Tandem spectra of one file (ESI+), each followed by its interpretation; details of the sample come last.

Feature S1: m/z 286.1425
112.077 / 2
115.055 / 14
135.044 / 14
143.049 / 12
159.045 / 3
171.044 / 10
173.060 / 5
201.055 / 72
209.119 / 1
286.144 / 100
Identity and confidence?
Piperine, C17H19NO3, [M+H]+, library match (level 2). SMILES O=C(C=CC=Cc1ccc2c(c1)OCO2)N1CCCCC1. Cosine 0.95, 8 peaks. Eluted at 38 s.
Peak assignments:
  115.055 = C9H7+ loss of C8H13NO3
  135.044 = C8H7O2+ loss of C9H13NO
  143.049 = C10H7O+ loss of C7H13NO2
  159.045 = C10H7O2+ loss of C7H13NO
  171.044 = C11H7O2+ loss of C6H13NO
  173.060 = C11H9O2+ (*C=CC=Cc1ccc2c(c1)OCO2)
  201.055 = C12H9O3+ (*C(=O)C=CC=Cc1ccc2c(c1)OCO2)
  286.144 = precursor

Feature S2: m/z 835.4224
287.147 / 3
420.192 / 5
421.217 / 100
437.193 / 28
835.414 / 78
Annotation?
No annotation. Eluted at 50 s.

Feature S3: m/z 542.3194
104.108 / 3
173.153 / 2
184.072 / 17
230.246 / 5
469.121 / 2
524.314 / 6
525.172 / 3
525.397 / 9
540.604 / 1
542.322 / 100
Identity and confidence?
Lipid: LPC 20:5 (C28H48NO7P, [M+H]+). Eluted at 62 s.
Peak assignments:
  104.108 = C5H14NO+
  173.153 = C10H21O2+
  184.072 = C5H15NO4P+
  230.246 = C14H32NO+
  524.314 = C28H47NO6P+ loss of H2O
  542.322 = precursor

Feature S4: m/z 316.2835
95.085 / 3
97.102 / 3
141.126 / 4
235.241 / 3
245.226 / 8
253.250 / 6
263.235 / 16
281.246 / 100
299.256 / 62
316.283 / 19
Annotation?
Ion formula C18H38NO3+; adduct and structure open. Confidence 1.00. Eluted at 63 s.
Peak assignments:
  245.226 = C18H29+ loss of H9NO3
  263.235 = C18H31O+ loss of 2 H2O + NH3
  281.246 = C18H33O2+ loss of H2O + NH3
  299.256 = C18H35O3+ loss of NH3
  316.283 = precursor

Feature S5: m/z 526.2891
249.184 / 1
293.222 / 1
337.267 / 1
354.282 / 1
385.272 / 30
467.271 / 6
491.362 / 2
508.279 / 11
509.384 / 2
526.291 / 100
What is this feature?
[M+H]+ of LPE 22:6, C27H44NO7P (rule-based lipid annotation). Eluted at 78 s.
Peak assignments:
  249.184 = C16H25O2+
  508.279 = C27H43NO6P+ loss of H2O
  526.291 = precursor

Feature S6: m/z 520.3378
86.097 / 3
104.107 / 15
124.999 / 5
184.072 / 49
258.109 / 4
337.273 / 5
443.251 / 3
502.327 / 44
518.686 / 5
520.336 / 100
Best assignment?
[M+H]+ of LPC 18:2, C26H50NO7P (rule-based lipid annotation). Eluted at 82 s.
Peak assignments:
  104.107 = C5H14NO+
  124.999 = C2H6O4P+
  184.072 = C5H15NO4P+
  258.109 = C8H21NO6P+
  337.273 = C21H37O3+ loss of C5H14NO4P
  502.327 = C26H49NO6P+ loss of H2O
  520.336 = precursor

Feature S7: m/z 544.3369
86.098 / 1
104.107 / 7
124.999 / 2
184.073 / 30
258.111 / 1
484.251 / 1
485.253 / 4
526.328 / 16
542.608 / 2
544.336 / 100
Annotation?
[M+H]+ of LPC 20:4, C28H50NO7P (rule-based lipid annotation). The chain is known only by its carbons and double bonds. Eluted at 82 s.
Peak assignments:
  104.107 = C5H14NO+
  124.999 = C2H6O4P+
  184.073 = C5H15NO4P+
  526.328 = C28H49NO6P+ loss of H2O
  544.336 = precursor

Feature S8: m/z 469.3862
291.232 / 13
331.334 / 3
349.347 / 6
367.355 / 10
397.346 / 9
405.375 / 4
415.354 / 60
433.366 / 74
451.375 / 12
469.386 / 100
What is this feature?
Likely formula C28H52O5 ([M+H]+, ion C28H53O5+). Confidence 0.77. Eluted at 91 s.
Peak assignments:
  331.334 = C24H43+ loss of C4H10O5
  349.347 = C24H45O+ loss of C4H8O4
  367.355 = C24H47O2+ loss of C4H6O3
  397.346 = C28H45O+ loss of H8O4
  405.375 = C27H49O2+ loss of CH2O2 + H2O
  415.354 = C28H47O2+ loss of 3 H2O
  433.366 = C28H49O3+ loss of 2 H2O
  451.375 = C28H51O4+ loss of H2O
  469.386 = precursor

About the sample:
Organism: Homo sapiens
Study design: Serum from people with fatty liver disease (NAFLD/NASH) was collected at baseline and after 1 and 12 months of subcutaneous leptin treatment. The study asks how the serum metabolome changes during leptin administration.
Treatment: subcutaneous leptin
Time: 12 months
Clinical group: fatty liver disease (NAFLD)
Material: serum
Method: positive mode QTOF
Study: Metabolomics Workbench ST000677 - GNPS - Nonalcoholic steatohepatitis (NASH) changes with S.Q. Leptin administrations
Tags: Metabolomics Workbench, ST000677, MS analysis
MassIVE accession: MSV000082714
